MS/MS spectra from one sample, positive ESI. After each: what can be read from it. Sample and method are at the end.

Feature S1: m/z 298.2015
strong [over 25%] at m/z 99.0442 [C5H7O2+]	107.0856 [C8H11+]	119.0857 [C9H11+]	121.1013 [C9H13+]	123.0805 [C8H11O+]	125.0962 [C8H13O+]	133.1013 [C10H13+]	137.0962 [C9H13O+]	139.0755 [C8H11O2+]	145.1013 [C11H13+]	147.0806 [C10H11O+]	159.1170 [C12H15+]	161.0963 [C11H13O+]	161.1327 [C12H17+]	163.1119 [C11H15O+]	165.0913 [C10H13O2+]	175.1484 [C13H19+]	179.1070 [C11H15O2+]	185.1326 [C14H17+]	203.1433 [C14H19O+]	221.1539 [C14H21O2+]	263.1644 [C16H23O3+].
Which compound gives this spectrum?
Ion formula C16H28NO4+; adduct and structure open. Confidence 1.00. Elutes at 7.7 min.

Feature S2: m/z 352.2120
strong [over 25%] at m/z 271.1695 [C18H23O2+]	289.1800 [C18H25O3+]	299.1643 [C19H23O3+]	317.1750 [C19H25O4+]	335.1487	335.1857 [C19H27O5+].
weak [up to 25%] at m/z 95.0857 [C7H11+]	107.0858 [C8H11+]	113.0598 [C6H9O2+]	119.0858 [C9H11+]	133.1014 [C10H13+]	147.1172 [C11H15+]	159.1171 [C12H15+]	215.1070	225.1639 [C17H21+]	239.1434 [C17H19O+]	243.1742 [C17H23O+]	253.1595 [C18H21O+]	257.1539 [C17H21O2+]	281.1542 [C19H21O2+]	289.1438 [C17H21O4+]	317.1384.
Annotation?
C19H30NO5+; most likely C19H26O5 as [M+NH4]+. No structure assigned. Confidence 0.97. Elutes at 7.7 min.

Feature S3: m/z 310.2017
strong [over 25%] at m/z 191.1070 [C12H15O2+]	217.1227 [C14H17O2+]	219.1019	247.1695 [C16H23O2+]	257.1538 [C17H21O2+]	275.1643 [C17H23O3+]	293.1377	293.1740 [C17H25O4+]	310.2010 [C17H28NO4+ (precursor)].
weak [up to 25%] at m/z 83.0858 [C6H11+]	133.1015 [C10H13+]	135.0806 [C9H11O+]	145.1012 [C11H13+]	165.0912 [C10H13O2+]	173.0963	177.0910 [C11H13O2+]	187.1485 [C14H19+]	189.1277 [C13H17O+]	211.1500	229.1589 [C16H21O+]	233.1541 [C15H21O2+]	237.1124 [C13H17O4+].
Identity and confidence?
C17H28NO4+; most likely C17H24O4 as [M+NH4]+. No structure assigned. Confidence 0.99. Elutes at 7.7 min.

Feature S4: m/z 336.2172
strong [over 25%] at m/z 137.0963 [C9H13O+]	157.1014 [C12H13+]	173.1327 [C13H17+]	201.1276 [C14H17O+]	217.1590 [C15H21O+]	245.1174	245.1540 [C16H21O2+]	255.1747 [C18H23O+]	273.1490 [C17H21O3+]	283.1695 [C19H23O2+]	301.1439	301.1802 [C19H25O3+]	319.1541	319.1909 [C19H27O4+].
weak [up to 25%] at m/z 109.1014 [C8H13+]	131.0858 [C10H11+]	159.1169 [C12H15+]	161.0964 [C11H13O+]	187.1119 [C13H15O+]	227.1075	259.1692 [C17H23O2+]	273.1850 [C18H25O2+].
Best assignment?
C19H30NO4+; most likely C19H26O4 as [M+NH4]+. No structure assigned. Confidence 0.99. Elutes at 7.7 min.

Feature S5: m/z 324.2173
strong [over 25%] at m/z 109.0650 [C7H9O+]	109.1013 [C8H13+]	151.0756 [C9H11O2+].
weak [up to 25%] at m/z 95.0493 [C6H7O+]	97.0650	121.1013	127.1118	133.1013	137.0963 [C9H13O+]	155.1068 [C9H15O2+]	175.0755	185.1327	203.1434 [C14H19O+]	231.1382 [C15H19O2+]	233.1176	239.1278	243.1748	271.1693	289.1450	289.1798 [C18H25O3+]	307.1544	307.1910 [C18H27O4+].
Best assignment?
Ion formula C18H30NO4+; adduct and structure open. Confidence 1.00. Elutes at 7.7 min.

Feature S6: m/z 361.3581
strong [over 25%] at m/z 81.0701 [C6H9+]	140.1434 [C9H18N+]	361.3583 [C24H45N2+ (precursor)].
weak [up to 25%] at m/z 79.0545 [C6H7+]	84.0809 [C5H10N+]	93.0700 [C7H9+]	95.0856 [C7H11+]	105.0701 [C8H9+]	107.0857 [C8H11+]	109.0650	109.1012 [C8H13+]	119.0856 [C9H11+]	121.1013 [C9H13+]	135.0805	137.1326 [C10H17+]	149.1325 [C11H17+]	157.1702 [C9H21N2+]	290.2838 [C20H36N+]	325.1803	343.1534	343.1914	344.3326.
Identity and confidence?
C24H45N2+; most likely C24H44N2 as [M+H]+. No structure assigned. Confidence 0.93. Elutes at 7.8 min.
Ranked candidates for C24H44N2 [M+H]+: 0.21 CC(C)=CCCC(C)=CCCC(C)=CCN(CC=C(C)C)CCCCN (in silico); 0.79 other

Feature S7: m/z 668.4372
strong [over 25%] at m/z 88.0395 [C3H6NO2+]	668.4381 [C36H62NO10+ (precursor)].
weak [up to 25%] at m/z 85.0649 [C5H9O+]	93.0701 [C7H9+]	95.0491 [C6H7O+]	95.0857 [C7H11+]	99.0442 [C5H7O2+]	107.0856 [C8H11+]	109.0650 [C7H9O+]	109.1012 [C8H13+]	111.0805 [C7H11O+]	119.0858 [C9H11+]	121.1013 [C9H13+]	133.1011 [C10H13+]	136.1128 [C9H14N+]	137.0964 [C9H13O+]	155.1069 [C9H15O2+]	175.1479 [C13H19+]	196.1327 [C11H18NO2+]	280.1912 [C16H26NO3+]	298.2014 [C16H28NO4+]	650.4260 [C36H60NO9+].
Identity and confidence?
Ion formula C36H62NO10+; adduct and structure open. Confidence 0.99. Elutes at 7.8 min.

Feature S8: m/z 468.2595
strong [over 25%] at m/z 133.1012 [C10H13+]	151.1119 [C10H15O+]	159.0806 [C11H11O+]	163.0756 [C10H11O2+]	179.0706 [C10H11O3+]	181.0861 [C10H13O3+]	205.0862 [C12H13O3+]	211.1321 [C12H19O3+]	223.0966 [C12H15O4+]	433.2265.
weak [up to 25%] at m/z 93.0700 [C7H9+]	107.0856 [C8H11+]	119.0857 [C9H11+]	121.0649 [C8H9O+]	131.0858 [C10H11+]	135.0805 [C9H11O+]	137.0599 [C8H9O2+]	149.0962 [C10H13O+]	167.0703 [C9H11O3+]	177.0911 [C11H13O2+]	193.1222 [C12H17O2+]	415.2112 [C24H31O6+].
Best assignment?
C24H38NO8+; most likely C24H34O8 as [M+NH4]+. No structure assigned. Confidence 0.98. Elutes at 7.8 min.

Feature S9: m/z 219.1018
strong [over 25%] at m/z 117.0700 [C9H9+]	131.0857 [C10H11+]	159.0807 [C11H11O+]	191.1067 [C12H15O2+].
weak [up to 25%] at m/z 91.0543 [C7H7+]	105.0700 [C8H9+]	119.0856 [C9H11+]	129.0699	145.0649 [C10H9O+]	145.1012 [C11H13+]	149.0599 [C9H9O2+]	149.0960	159.1167	161.0968	163.0754	163.1118	173.1326	177.0910 [C11H13O2+]	187.0755 [C12H11O2+]	201.0900	201.1273	219.1014 [C13H15O3+ (precursor)].
Which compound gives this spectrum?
Ion formula C13H15O3+; adduct and structure open. Confidence 1.00. Elutes at 7.9 min.

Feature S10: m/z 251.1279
strong [over 25%] at m/z 117.0700 [C9H9+]	131.0856 [C10H11+]	149.0599 [C9H9O2+]	149.0962 [C10H13O+]	159.0806 [C11H11O+]	177.0912 [C11H13O2+]	187.0755 [C12H11O2+]	191.1068 [C12H15O2+]	205.1225 [C13H17O2+]	233.1174 [C14H17O3+].
weak [up to 25%] at m/z 91.0543 [C7H7+]	105.0699 [C8H9+]	107.0856 [C8H11+]	119.0856 [C9H11+]	145.0649 [C10H9O+]	147.1169 [C11H15+]	163.1120 [C11H15O+]	173.0964 [C12H13O+]	209.1174 [C12H17O3+]	219.1019 [C13H15O3+]	233.1526	251.1279 [C14H19O4+ (precursor)].
What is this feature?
Ion formula C14H19O4+; adduct and structure open. Confidence 1.00. Elutes at 7.9 min.

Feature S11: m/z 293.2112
strong [over 25%] at m/z 95.0856 [C7H11+]	135.0805 [C9H11O+]	275.2007 [C18H27O2+]	293.2112 [C18H29O3+ (precursor)].
weak [up to 25%] at m/z 81.0701 [C6H9+]	93.0699 [C7H9+]	105.0699 [C8H9+]	107.0856 [C8H11+]	113.0962 [C7H13O+]	119.0856 [C9H11+]	121.1012 [C9H13+]	123.0805 [C8H11O+]	131.0857 [C10H11+]	133.1013 [C10H13+]	137.0962 [C9H13O+]	145.1014 [C11H13+]	147.1170 [C11H15+]	159.1170 [C12H15+]	163.1120 [C11H15O+]	173.1325 [C13H17+]	189.1275 [C13H17O+]	275.1646.
Which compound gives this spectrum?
Ion formula C18H29O3+; adduct and structure open. Confidence 1.00. Elutes at 7.9 min.

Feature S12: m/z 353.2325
strong [over 25%] at m/z 99.0806 [C6H11O+]	113.0962 [C7H13O+]	157.1226 [C9H17O2+].
weak [up to 25%] at m/z 81.0701 [C6H9+]	85.0649 [C5H9O+]	86.0965	93.0700 [C7H9+]	95.0857 [C7H11+]	97.0649	107.0857 [C8H11+]	109.0650	109.1014	121.0647	121.1013 [C9H13+]	123.0804 [C8H11O+]	133.1012 [C10H13+]	139.1118 [C9H15O+]	275.1650	317.1751	318.1784	335.1842	336.1881.
What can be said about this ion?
Ion formula C20H33O5+; adduct and structure open. Confidence 0.96. Elutes at 8.0 min.

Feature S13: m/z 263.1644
strong [over 25%] at m/z 263.1644 [C16H23O3+ (precursor)].
weak [up to 25%] at m/z 81.0702	105.0699 [C8H9+]	107.0856 [C8H11+]	119.0856 [C9H11+]	133.1013 [C10H13+]	135.0805	143.0858 [C11H11+]	145.1015 [C11H13+]	147.0806 [C10H11O+]	157.1014 [C12H13+]	159.1170 [C12H15+]	161.0963 [C11H13O+]	163.0756	179.1069 [C11H15O2+]	185.1326 [C14H17+]	189.0912 [C12H13O2+]	203.1068	203.1432 [C14H19O+]	207.1018 [C12H15O3+]	245.1172	245.1538 [C16H21O2+].
What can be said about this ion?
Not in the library, but it fragments like Terrecyclic Acid (C=C1C(=O)CC2C3CCC(C(=O)O)C12CC3(C)C) offset by +14.0157 = +CH2. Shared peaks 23, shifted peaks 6. So [M+H]+ of C16H22O3. The link is tentative. Elutes at 8.1 min.

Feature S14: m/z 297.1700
strong [over 25%] at m/z 193.1225 [C12H17O2+]	261.1488 [C16H21O3+].
weak [up to 25%] at m/z 85.0651 [C5H9O+]	95.0857 [C7H11+]	97.0649 [C6H9O+]	107.0856 [C8H11+]	109.0649 [C7H9O+]	113.0962 [C7H13O+]	135.0804 [C9H11O+]	149.0961 [C10H13O+]	151.0756 [C9H11O2+]	155.1068 [C9H15O2+]	156.1102	159.0805 [C11H11O+]	195.1016 [C11H15O3+]	205.1225 [C13H17O2+]	219.1380 [C14H19O2+]	235.1695 [C15H23O2+]	243.1383 [C16H19O2+]	279.1591 [C16H23O4+]	280.1628	297.1728 [C16H25O5+ (precursor)].
What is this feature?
Ion formula C16H25O5+; adduct and structure open. Confidence 1.00. Elutes at 8.1 min.

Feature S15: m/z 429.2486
strong [over 25%] at m/z 209.1174 [C12H17O3+]	237.1124 [C13H17O4+]	293.1750 [C17H25O4+]	411.2383 [C22H35O7+].
weak [up to 25%] at m/z 83.0493	111.0440	111.0805	125.0600	149.0963	153.0548 [C8H9O3+]	163.0393	163.1119	181.0497 [C9H9O4+]	181.1224	191.1068 [C12H15O2+]	195.1013	195.1378	219.1017 [C13H15O3+]	265.1800	355.1754 [C18H27O7+].
Best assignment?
Ion formula C22H37O8+; adduct and structure open. Confidence 0.98. Elutes at 8.1 min.

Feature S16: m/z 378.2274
strong [over 25%] at m/z 95.0492 [C6H7O+]	95.0856 [C7H11+]	107.0856 [C8H11+]	121.1013 [C9H13+]	123.0805 [C8H11O+]	139.1119 [C9H15O+]	163.1119 [C11H15O+]	165.0912 [C10H13O2+]	343.1537	343.1912 [C21H27O4+]	360.2209	361.1638	361.2024.
weak [up to 25%] at m/z 93.0699 [C7H9+]	119.0857 [C9H11+]	133.1014 [C10H13+]	137.0962 [C9H13O+]	140.1069	297.1846 [C20H25O2+]	315.1588 [C19H23O4+]	315.1955 [C20H27O3+]	325.1797 [C21H25O3+].
Which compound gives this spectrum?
C21H32NO5+; most likely C21H28O5 as [M+NH4]+. No structure assigned. Confidence 0.95. Elutes at 8.1 min.

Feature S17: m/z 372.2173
strong [over 25%] at m/z 372.2182 [C22H30NO4+ (precursor)].
weak [up to 25%] at m/z 95.0856 [C7H11+]	107.0855 [C8H11+]	109.0650 [C7H9O+]	109.1015 [C8H13+]	121.1010 [C9H13+]	133.1011 [C10H13+]	145.1012 [C11H13+]	155.1066 [C9H15O2+]	179.0706 [C10H11O3+]	253.1438 [C14H21O4+]	263.1277 [C15H19O4+]	295.1544	305.1756 [C18H25O4+]	308.2021 [C21H26NO+]	319.1893	323.1498	323.1845	326.2125 [C21H28NO2+]	336.1962 [C22H26NO2+]	337.2020	354.2073 [C22H28NO3+].
Best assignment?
Ion formula C22H30NO4+; adduct and structure open. Confidence 0.97. Elutes at 8.1 min.

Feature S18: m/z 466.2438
strong [over 25%] at m/z 135.0805 [C9H11O+]	155.0704 [C8H11O3+]	163.0756 [C10H11O2+]	181.0861 [C10H13O3+]	183.0654 [C9H11O4+]	189.1277 [C13H17O+]	209.1167 [C12H17O3+]	221.0810 [C12H13O4+]	223.0968 [C12H15O4+]	249.1487 [C15H21O3+]	413.1895	431.2001.
weak [up to 25%] at m/z 109.0650 [C7H9O+]	133.1015 [C10H13+]	137.0599 [C8H9O2+]	145.1014 [C11H13+]	149.0963 [C10H13O+]	161.0962 [C11H13O+]	167.1065 [C10H15O2+]	205.0868 [C12H13O3+]	353.1746 [C22H25O4+]	395.1825.
Annotation?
C24H36NO8+; most likely C24H32O8 as [M+NH4]+. No structure assigned. Confidence 0.96. Elutes at 8.1 min.

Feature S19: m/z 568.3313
strong [over 25%] at m/z 89.0598 [C4H9O2+]	99.0442 [C5H7O2+]	133.0860 [C6H13O3+].
weak [up to 25%] at m/z 81.0700 [C6H9+]	87.0442 [C4H7O2+]	93.0700 [C7H9+]	95.0494 [C6H7O+]	95.0854 [C7H11+]	99.0806 [C6H11O+]	107.0855 [C8H11+]	109.0649 [C7H9O+]	119.0857 [C9H11+]	121.1011 [C9H13+]	123.0804 [C8H11O+]	143.0706 [C7H11O3+]	149.0964 [C10H13O+]	171.1170 [C13H15+]	187.1118 [C13H15O+]	303.1809 [C15H27O6+]	401.2170	483.2385	501.2487.
What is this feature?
C26H50NO12+; most likely C26H46O12 as [M+NH4]+. No structure assigned. Class: Carboxylic acids and derivatives. Confidence 0.92. Elutes at 8.1 min.

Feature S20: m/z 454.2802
strong [over 25%] at m/z 131.0856 [C10H11+]	149.0962 [C10H13O+]	167.1068 [C10H15O2+]	191.1066 [C12H15O2+]	209.1172 [C12H17O3+].
weak [up to 25%] at m/z 93.0700 [C7H9+]	105.0700 [C8H9+]	107.0856 [C8H11+]	109.0648 [C7H9O+]	119.0857 [C9H11+]	121.1012 [C9H13+]	133.1013 [C10H13+]	135.0805 [C9H11O+]	145.1012 [C11H13+]	151.1118 [C10H15O+]	163.1118 [C11H15O+]	165.0911 [C10H13O2+]	207.1018 [C12H15O3+]	225.1115 [C12H17O4+]	227.1271 [C12H19O4+]	359.2223 [C22H31O4+]	419.2430 [C24H35O6+].
Annotation?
C24H40NO7+; most likely C24H36O7 as [M+NH4]+. No structure assigned. Confidence 0.99. Elutes at 8.1 min.

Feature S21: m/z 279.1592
strong [over 25%] at m/z 121.1012 [C9H13+]	149.0236 [C8H5O3+]	187.1120 [C13H15O+]	219.1379 [C14H19O2+]	233.1538 [C15H21O2+]	261.1487 [C16H21O3+]	279.1597 [C16H23O4+ (precursor)].
weak [up to 25%] at m/z 81.0701 [C6H9+]	99.0441 [C5H7O2+]	107.0856 [C8H11+]	119.0856 [C9H11+]	133.1012 [C10H13+]	145.1012 [C11H13+]	159.1170 [C12H15+]	173.1326 [C13H17+]	175.1121 [C12H15O+]	177.0911 [C11H13O2+]	201.1276 [C14H17O+]	215.1433 [C15H19O+]	243.1384 [C16H19O2+]	247.1336 [C15H19O3+]	261.2069.
Best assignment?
C16H23O4+; most likely C16H22O4 as [M+H]+. No structure assigned. Confidence 0.93. Elutes at 8.2 min.

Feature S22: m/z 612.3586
strong [over 25%] at m/z 89.0598 [C4H9O2+]	99.0442 [C5H7O2+].
weak [up to 25%] at m/z 81.0701 [C6H9+]	83.0857	87.0442 [C4H7O2+]	93.0698	95.0493	99.0806 [C6H11O+]	105.0698	107.0858	109.0649	119.0858	125.0960	133.0859 [C6H13O3+]	143.0705 [C7H11O3+]	155.1069	177.1126 [C8H17O4+]	184.0737	195.1221	231.1232	347.2067 [C17H31O7+]	401.2176.
Annotation?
C28H54NO13+; most likely C28H50O13 as [M+NH4]+. No structure assigned. Confidence 0.98. Elutes at 8.2 min.

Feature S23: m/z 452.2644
strong [over 25%] at m/z 119.0856 [C9H11+]	147.0805 [C10H11O+]	165.0912 [C10H13O2+]	183.1017 [C10H15O3+]	189.0910 [C12H13O2+]	207.1017 [C12H15O3+]	225.1123 [C12H17O4+].
weak [up to 25%] at m/z 91.0542 [C7H7+]	93.0700 [C7H9+]	105.0700 [C8H9+]	121.0649	123.0805 [C8H11O+]	133.1013 [C10H13+]	137.0962 [C9H13O+]	143.0856 [C11H11+]	145.0648	151.1118 [C10H15O+]	161.0962 [C11H13O+]	163.1118 [C11H15O+]	179.1068 [C11H15O2+]	193.1222	211.1324.
What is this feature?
C24H38NO7+; most likely C24H34O7 as [M+NH4]+. No structure assigned. Confidence 0.95. Elutes at 8.2 min.

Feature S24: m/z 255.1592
strong [over 25%] at m/z 107.0856 [C8H11+]	121.1013 [C9H13+]	131.0856 [C10H11+]	145.1013 [C11H13+]	149.0963 [C10H13O+]	163.1120 [C11H15O+]	191.1068 [C12H15O2+]	205.1224 [C13H17O2+]	213.0491	223.1331 [C13H19O3+].
weak [up to 25%] at m/z 79.0544 [C6H7+]	93.0700 [C7H9+]	95.0856 [C7H11+]	105.0699 [C8H9+]	119.0854 [C9H11+]	121.0649 [C8H9O+]	135.0805 [C9H11O+]	135.1167 [C10H15+]	139.0754 [C8H11O2+]	147.0806	173.0966 [C12H13O+]	237.1478 [C14H21O3+].
Identity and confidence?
C14H23O4+; most likely C14H22O4 as [M+H]+. No structure assigned. Class: Fatty Acyls. Confidence 0.96. Elutes at 8.2 min.

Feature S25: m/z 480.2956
strong [over 25%] at m/z 81.0702 [C6H9+]	93.0699 [C7H9+]	95.0493 [C6H7O+]	95.0856 [C7H11+]	99.0442 [C5H7O2+]	105.0698 [C8H9+]	107.0855 [C8H11+]	109.0649 [C7H9O+]	109.1014 [C8H13+]	119.0858 [C9H11+]	120.0937 [C9H12+•]	121.1012 [C9H13+]	131.0857 [C10H11+]	137.0600 [C8H9O2+]	145.1010 [C11H13+]	147.0808 [C10H11O+]	155.0706 [C8H11O3+]	197.0815 [C10H13O4+]	199.0121 [C7H5NO6+•]	207.1017 [C12H15O3+]	427.2078	445.2219.
Identity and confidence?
Ion formula C26H42NO7+; adduct and structure open. Confidence 0.99. Elutes at 8.2 min.

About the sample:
Source given for the study: Ocean Environmental Samples
Acquired on: Q Exactive
Method: Q Exactive
Setting: ocean, CCE P2107 cruise
Project: 220420 CCEP2107JA EnvMetabOrbi
MassIVE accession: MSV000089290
